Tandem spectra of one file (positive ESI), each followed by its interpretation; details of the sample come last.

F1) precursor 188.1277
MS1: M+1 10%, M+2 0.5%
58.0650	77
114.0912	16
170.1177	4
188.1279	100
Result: Composition C9H18NO3+; not identified further. Retention 368 s. Collision energy 50.
Fragment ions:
  m/z 58.0650 C3H8N+
  m/z 114.0912 C6H12NO+ loss of C3H6O2
  m/z 170.1177 C9H16NO2+ loss of H2O
  m/z 188.1279 precursor

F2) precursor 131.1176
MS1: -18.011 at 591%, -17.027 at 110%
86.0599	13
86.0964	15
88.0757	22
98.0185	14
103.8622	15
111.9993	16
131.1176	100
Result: Composition C6H15N2O+; not identified further. Retention 390 s. Collision energy 50.
Fragment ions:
  m/z 86.0599 C4H8NO+ loss of C2H7N
  m/z 86.0964 C5H12N+ loss of CH3NO
  m/z 88.0757 C4H10NO+ loss of C2H5N
  m/z 131.1176 precursor

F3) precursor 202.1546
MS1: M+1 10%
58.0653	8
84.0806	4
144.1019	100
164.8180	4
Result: Composition C9H20N3O2+; not identified further. Retention 341 s. Collision energy 50.
Fragment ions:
  m/z 58.0653 C3H8N+
  m/z 84.0806 C5H10N+
  m/z 144.1019 C7H14NO2+ loss of C2H6N2

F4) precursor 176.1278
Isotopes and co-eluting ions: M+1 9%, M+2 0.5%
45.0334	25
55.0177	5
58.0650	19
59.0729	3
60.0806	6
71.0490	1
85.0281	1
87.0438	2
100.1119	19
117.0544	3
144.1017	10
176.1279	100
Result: Composition C8H18NO3+; not identified further. Retention 375 s. Collision energy 50.
Fragment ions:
  m/z 45.0334 C2H5O+
  m/z 55.0177 C3H3O+
  m/z 58.0650 C3H8N+
  m/z 60.0806 C3H10N+
  m/z 85.0281 C4H5O2+ loss of C4H13NO
  m/z 87.0438 C4H7O2+ loss of C4H11NO
  m/z 100.1119 C6H14N+ loss of C2H4O3
  m/z 117.0544 C5H9O3+ loss of C3H9N
  m/z 144.1017 C7H14NO2+ loss of CH4O
  m/z 176.1279 precursor

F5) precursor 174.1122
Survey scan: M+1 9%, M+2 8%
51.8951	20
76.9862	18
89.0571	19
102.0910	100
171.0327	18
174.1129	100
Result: Composition C8H16NO3+; not identified further. Likely class: Carboxylic acids and derivatives. Retention 379 s. Collision energy 50.
Fragment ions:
  m/z 102.0910 C5H12NO+ loss of C3H4O2
  m/z 174.1129 precursor

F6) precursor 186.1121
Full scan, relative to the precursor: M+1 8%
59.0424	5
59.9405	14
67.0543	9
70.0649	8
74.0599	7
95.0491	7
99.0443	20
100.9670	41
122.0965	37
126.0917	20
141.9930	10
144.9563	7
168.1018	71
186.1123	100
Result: Likely formula C9H15NO3 ([M+H]+, ion C9H16NO3+). Retention 392 s. Collision energy 50.
Structure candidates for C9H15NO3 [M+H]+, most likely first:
  CC1(O)CN2CCCC2C1C(=O)O: 23%
  Otonecine, CN1CC=C(CO)C(=O)C(O)CC1: 4%
  not listed: 73%
Fragment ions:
  m/z 67.0543 C5H7+
  m/z 70.0649 C4H8N+
  m/z 74.0599 C3H8NO+
  m/z 95.0491 C6H7O+ loss of C3H9NO2
  m/z 99.0443 C5H7O2+ loss of C4H9NO
  m/z 122.0965 C8H12N+ loss of CH2O2 + H2O
  m/z 126.0917 C7H12NO+ loss of C2H4O2
  m/z 168.1018 C9H14NO2+ loss of H2O
  m/z 186.1123 precursor

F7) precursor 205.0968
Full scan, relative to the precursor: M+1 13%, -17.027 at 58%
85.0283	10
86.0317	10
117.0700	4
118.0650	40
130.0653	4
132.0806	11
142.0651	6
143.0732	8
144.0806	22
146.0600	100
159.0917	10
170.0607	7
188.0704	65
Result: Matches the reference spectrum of Tryptophan. Formula C11H12N2O2, ion [M+H]+, structure NC(Cc1c[nH]c2ccccc12)C(=O)O. Retention 350 s. Collision energy 50.
Fragment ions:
  m/z 117.0700 C9H9+ loss of C2H4N2O2
  m/z 118.0650 C8H8N+ loss of C3H5NO2
  m/z 130.0653 C9H8N+ indolylmethyl (quinolinium)
  m/z 132.0806 C9H10N+ loss of C2H3NO2
  m/z 142.0651 C10H8N+ loss of CH5NO2
  m/z 144.0806 C10H10N+ loss of CH3NO2
  m/z 146.0600 C9H8NO+ loss of C2H5NO
  m/z 159.0917 C10H11N2+ tryptophan immonium
  m/z 170.0607 C11H8NO+ loss of H2O + NH3
  m/z 188.0704 C11H10NO2+ loss of NH3

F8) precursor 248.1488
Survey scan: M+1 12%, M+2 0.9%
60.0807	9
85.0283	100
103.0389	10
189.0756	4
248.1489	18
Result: [M+H]+ of CAR 4:0;O, C11H21NO5; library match, given at the level the spectrum supports. (acylcarnitine). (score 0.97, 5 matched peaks). Retention 372 s. Collision energy 50.
Fragment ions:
  m/z 60.0807 C3H10N+
  m/z 85.0283 C4H5O2+
  m/z 103.0389 C4H7O3+
  m/z 189.0756 C8H13O5+ loss of C3H9N
  m/z 248.1489 precursor

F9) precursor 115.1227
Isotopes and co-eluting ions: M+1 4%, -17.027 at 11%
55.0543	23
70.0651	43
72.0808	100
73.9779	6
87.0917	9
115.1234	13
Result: Likely formula C6H14N2 ([M+H]+, ion C6H15N2+). Retention 395 s. Collision energy 50.
Structure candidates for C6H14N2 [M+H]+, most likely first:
  2,4,5-trimethylimidazolidine, CC1NC(C)C(C)N1: 5%
  2-methyl-1,3-diazepane, CC1NCCCCN1: 4%
  N'-ethenylbutane-1,4-diamine, C=CNCCCCN: 4%
  2-(aziridin-1-yl)-2-methylpropan-1-amine, CC(C)(CN)N1CC1: 3%
  not listed: 84%
Fragment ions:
  m/z 55.0543 C4H7+ loss of C2H8N2
  m/z 70.0651 C4H8N+ loss of C2H7N
  m/z 72.0808 C4H10N+ loss of C2H5N
  m/z 87.0917 C4H11N2+ loss of C2H4
  m/z 115.1234 precursor

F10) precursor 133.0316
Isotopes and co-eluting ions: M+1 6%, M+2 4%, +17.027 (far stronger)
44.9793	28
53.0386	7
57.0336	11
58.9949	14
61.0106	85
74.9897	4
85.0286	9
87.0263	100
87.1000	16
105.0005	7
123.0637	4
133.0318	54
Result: Composition C5H9O2S+; not identified further. Retention 375 s. Collision energy 50.
Fragment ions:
  m/z 44.9793 CHS+ loss of C4H8O2
  m/z 53.0386 C4H5+ loss of CH4O2S
  m/z 57.0336 C3H5O+ loss of C2H4OS
  m/z 58.9949 C2H3S+ loss of C3H6O2
  m/z 61.0106 C2H5S+ loss of C3H4O2
  m/z 74.9897 C2H3OS+ loss of C3H6O
  m/z 85.0286 C4H5O2+ loss of CH4S
  m/z 87.0263 C4H7S+ loss of CH2O2
  m/z 105.0005 C3H5O2S+ loss of C2H4
  m/z 133.0318 precursor

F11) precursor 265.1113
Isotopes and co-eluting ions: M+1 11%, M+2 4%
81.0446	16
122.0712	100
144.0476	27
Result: Putatively Thiamine (C12H17N4OS, [M]+): Cc1ncc(C[n+]2csc(CCO)c2C)c(=N)[nH]1. Retention 341 s. Collision energy 50.
Fragment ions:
  m/z 81.0446 C4H5N2+
  m/z 122.0712 C6H8N3+
  m/z 144.0476 C6H10NOS+

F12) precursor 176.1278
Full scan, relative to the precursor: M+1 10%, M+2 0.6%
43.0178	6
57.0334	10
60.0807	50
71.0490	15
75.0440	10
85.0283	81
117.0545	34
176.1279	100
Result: Composition C8H18NO3+; not identified further. Retention 345 s. Collision energy 50.
Fragment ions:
  m/z 43.0178 C2H3O+
  m/z 57.0334 C3H5O+
  m/z 60.0807 C3H10N+
  m/z 71.0490 C4H7O+
  m/z 75.0440 C3H7O2+
  m/z 85.0283 C4H5O2+ loss of C4H13NO
  m/z 117.0545 C5H9O3+ loss of C3H9N
  m/z 176.1279 precursor

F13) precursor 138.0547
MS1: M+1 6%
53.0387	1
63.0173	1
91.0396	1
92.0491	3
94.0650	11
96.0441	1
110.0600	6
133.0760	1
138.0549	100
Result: Composition C7H8NO2+; not identified further. Likely class: Pyridines and derivatives. Retention 379 s. Collision energy 50.
Fragment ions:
  m/z 53.0387 C4H5+ loss of C3H3NO2
  m/z 92.0491 C6H6N+ loss of CH2O2
  m/z 94.0650 C6H8N+ loss of CO2
  m/z 96.0441 C5H6NO+ loss of C2H2O
  m/z 110.0600 C6H8NO+ loss of CO
  m/z 138.0549 precursor

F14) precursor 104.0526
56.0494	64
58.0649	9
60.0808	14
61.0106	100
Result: Likely formula C4H9NS ([M+H]+, ion C4H10NS+). Retention 373 s. Collision energy 50.
Structure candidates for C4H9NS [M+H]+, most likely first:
  CSCCC=N (in silico): 17%
  1-(methylsulfanylmethyl)aziridine, CSCN1CC1: 10%
  N-(methylsulfanylmethyl)ethenamine, C=CNCSC: 5%
  not listed: 68%
Fragment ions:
  m/z 56.0494 C3H6N+ loss of CH4S
  m/z 58.0649 C3H8N+ loss of CH2S
  m/z 60.0808 C3H10N+ loss of CS
  m/z 61.0106 C2H5S+ loss of C2H5N

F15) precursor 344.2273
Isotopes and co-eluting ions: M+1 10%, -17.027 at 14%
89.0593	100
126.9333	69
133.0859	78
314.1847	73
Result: C14H30O8, seen as [M+NH4]+; assigned to heptaethylene glycol, OCCOCCOCCOCCOCCOCCOCCO. Retention 380 s. Collision energy 50.
Structure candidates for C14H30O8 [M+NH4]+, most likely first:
  heptaethylene glycol, OCCOCCOCCOCCOCCOCCOCCO: 95%
  not listed: 5%
Fragment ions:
  m/z 89.0593 C4H9O2+
  m/z 133.0859 C6H13O3+

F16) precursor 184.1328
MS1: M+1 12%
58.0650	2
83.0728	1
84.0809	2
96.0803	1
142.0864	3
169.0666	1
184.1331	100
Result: Composition C10H18NO2+; not identified further. Retention 364 s. Collision energy 50.
Fragment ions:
  m/z 58.0650 C3H8N+
  m/z 84.0809 C5H10N+
  m/z 96.0803 C6H10N+ loss of C4H8O2
  m/z 142.0864 C7H12NO2+ loss of C3H6
  m/z 184.1331 precursor

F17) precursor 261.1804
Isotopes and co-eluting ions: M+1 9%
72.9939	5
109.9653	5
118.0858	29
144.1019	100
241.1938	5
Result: Composition C12H25N2O4+; not identified further. Likely class: Carboxylic acids and derivatives. Retention 353 s. Collision energy 50.
Fragment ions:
  m/z 118.0858 C5H12NO2+
  m/z 144.1019 C7H14NO2+

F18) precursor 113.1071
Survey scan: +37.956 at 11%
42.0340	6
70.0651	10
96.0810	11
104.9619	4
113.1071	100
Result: Likely formula C6H12N2 ([M+H]+, ion C6H13N2+). Retention 360 s. Collision energy 50.
Fragment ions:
  m/z 42.0340 C2H4N+ loss of C4H9N
  m/z 70.0651 C4H8N+ loss of C2H5N
  m/z 96.0810 C6H10N+ loss of NH3
  m/z 113.1071 precursor

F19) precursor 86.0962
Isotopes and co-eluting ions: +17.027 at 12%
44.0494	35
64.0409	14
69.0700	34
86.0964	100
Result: Composition C5H12N+; not identified further. Possibly formed in the source. Retention 369 s. Collision energy 50.
Fragment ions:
  m/z 44.0494 C2H6N+ loss of C3H6
  m/z 69.0700 C5H9+ loss of NH3
  m/z 86.0964 precursor

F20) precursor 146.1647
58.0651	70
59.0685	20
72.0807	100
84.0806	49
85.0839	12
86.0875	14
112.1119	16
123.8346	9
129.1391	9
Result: [M+H]+, C7H19N3, NCCCCNCCCN, spermidine [level 2]. Compound class: Organic nitrogen compounds / Organonitrogen compounds. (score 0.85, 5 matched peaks). Retention 344 s. Collision energy 50.
Fragment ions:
  m/z 58.0651 C3H8N+ loss of C4H12N2
  m/z 72.0807 C4H10N+ loss of C3H10N2
  m/z 129.1391 C7H17N2+ loss of NH3

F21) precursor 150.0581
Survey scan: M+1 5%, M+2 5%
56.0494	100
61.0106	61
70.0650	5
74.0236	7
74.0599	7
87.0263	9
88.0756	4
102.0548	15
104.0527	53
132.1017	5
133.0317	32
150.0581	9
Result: [M+H]+, C5H11NO2S, CSCCC(N)C(=O)O, Methionine [level 2]. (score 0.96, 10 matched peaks). Retention 375 s. Collision energy 50.
Fragment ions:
  m/z 56.0494 C3H6N+ loss of C2H6O2S
  m/z 61.0106 C2H5S+ loss of C3H7NO2
  m/z 74.0236 C2H4NO2+ loss of C3H8S
  m/z 74.0599 C3H8NO+ loss of C2H4OS
  m/z 87.0263 C4H7S+ loss of CH5NO2
  m/z 102.0548 C4H8NO2+ loss of CH4S
  m/z 104.0527 C4H10NS+ loss of CH2O2
  m/z 133.0317 C5H9O2S+ loss of NH3
  m/z 150.0581 precursor

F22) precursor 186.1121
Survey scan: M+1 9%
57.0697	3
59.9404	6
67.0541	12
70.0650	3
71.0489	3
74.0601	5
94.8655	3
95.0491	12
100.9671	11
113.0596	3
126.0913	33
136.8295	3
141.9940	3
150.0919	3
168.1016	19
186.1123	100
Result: Composition C9H16NO3+; not identified further. Retention 352 s. Collision energy 50.
Fragment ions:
  m/z 57.0697 C4H9+
  m/z 67.0541 C5H7+
  m/z 70.0650 C4H8N+
  m/z 71.0489 C4H7O+
  m/z 74.0601 C3H8NO+
  m/z 95.0491 C6H7O+ loss of C3H9NO2
  m/z 113.0596 C6H9O2+ loss of C3H7NO
  m/z 126.0913 C7H12NO+ loss of C2H4O2
  m/z 150.0919 C9H12NO+ loss of 2 H2O
  m/z 168.1016 C9H14NO2+ loss of H2O
  m/z 186.1123 precursor

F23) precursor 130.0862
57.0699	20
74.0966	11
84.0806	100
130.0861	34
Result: Likely formula C6H11NO2 ([M+H]+, ion C6H12NO2+). Retention 340 s. Collision energy 50.
Fragment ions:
  m/z 57.0699 C4H9+ loss of C2H3NO2
  m/z 74.0966 C4H12N+ loss of C2O2
  m/z 84.0806 C5H10N+ loss of CH2O2
  m/z 130.0861 precursor

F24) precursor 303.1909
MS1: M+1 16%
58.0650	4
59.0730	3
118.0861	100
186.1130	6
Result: Composition C14H27N2O5+; not identified further. Retention 353 s. Collision energy 50.
Fragment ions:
  m/z 118.0861 C5H12NO2+
  m/z 186.1130 C9H16NO3+

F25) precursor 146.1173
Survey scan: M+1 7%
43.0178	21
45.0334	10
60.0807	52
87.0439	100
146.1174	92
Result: Composition C7H16NO2+; not identified further. Retention 382 s. Collision energy 50.
Fragment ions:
  m/z 43.0178 C2H3O+
  m/z 45.0334 C2H5O+
  m/z 60.0807 C3H10N+ loss of C4H6O2
  m/z 87.0439 C4H7O2+ loss of C3H9N
  m/z 146.1174 precursor

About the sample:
Source: Homo sapiens (uninfected)
MS platform: Thermo Orbitrap Exploris 240
Sample metadata: material: red blood cells; health: uninfected; time: 12 h; treatment: vehicle (DMSO); chromatography: HILIC; Atlantis Premier BEH Z-HILIC (100 x 2.1mm, 1.7um)
Dataset: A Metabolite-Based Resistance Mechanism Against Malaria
